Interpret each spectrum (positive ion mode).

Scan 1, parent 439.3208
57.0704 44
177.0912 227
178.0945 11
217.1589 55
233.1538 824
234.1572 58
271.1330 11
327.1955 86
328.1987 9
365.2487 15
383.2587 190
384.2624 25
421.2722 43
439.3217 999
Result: Composition C29H43O3+; not identified further. Likely class: Benzene and substituted derivatives. Possibly formed in the source. Estimated probability 0.99. tR 339 s.
Annotated peaks: m/z 57.0704 C4H9+; m/z 177.0912 C11H13O2+; m/z 217.1589 C15H21O+; m/z 233.1538 C15H21O2+; m/z 327.1955 C21H27O3+; m/z 383.2587 C25H35O3+; m/z 439.3217 precursor

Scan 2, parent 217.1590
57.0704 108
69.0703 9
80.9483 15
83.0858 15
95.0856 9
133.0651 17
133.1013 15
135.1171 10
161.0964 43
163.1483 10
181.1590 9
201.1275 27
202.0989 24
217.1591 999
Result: Composition C15H21O+; not identified further. Estimated probability 1.00. tR 340 s.
Chance of each structure for C15H22O2 [M+H-H2O]+: 3,5-Ditert-butyl-4-hydroxybenzaldehyde, CC(C)(C)c1cc(C=O)cc(C(C)(C)C)c1O (30%); 3,5-Di-tert-butylbenzoic acid, CC(C)(C)c1cc(C(=O)O)cc(C(C)(C)C)c1 (4%); other (66%)
Annotated peaks: m/z 57.0704 C4H9+; m/z 69.0703 C5H9+; m/z 83.0858 C6H11+; m/z 95.0856 C7H11+; m/z 133.0651 C9H9O+; m/z 133.1013 C10H13+; m/z 135.1171 C10H15+; m/z 161.0964 C11H13O+; m/z 163.1483 C12H19+; m/z 201.1275 C14H17O+; m/z 217.1591 precursor

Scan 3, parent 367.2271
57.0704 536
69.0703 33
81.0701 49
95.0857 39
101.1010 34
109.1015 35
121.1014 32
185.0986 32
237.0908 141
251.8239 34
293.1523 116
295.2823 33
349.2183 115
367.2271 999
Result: Composition C24H31O3+; not identified further. Estimated probability 0.92. tR 340 s.
Annotated peaks: m/z 57.0704 C4H9+; m/z 69.0703 C5H9+; m/z 81.0701 C6H9+; m/z 95.0857 C7H11+; m/z 109.1015 C8H13+; m/z 121.1014 C9H13+; m/z 237.0908 C16H13O2+; m/z 293.1523 C20H21O2+; m/z 349.2183 C24H29O2+; m/z 367.2271 precursor

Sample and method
Source given for the study: environmental samples
Instrument: Q Exactive
Preparation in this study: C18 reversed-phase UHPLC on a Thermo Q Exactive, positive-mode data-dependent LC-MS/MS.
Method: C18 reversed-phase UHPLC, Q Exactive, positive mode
Study: EMP 500 Metabolomics
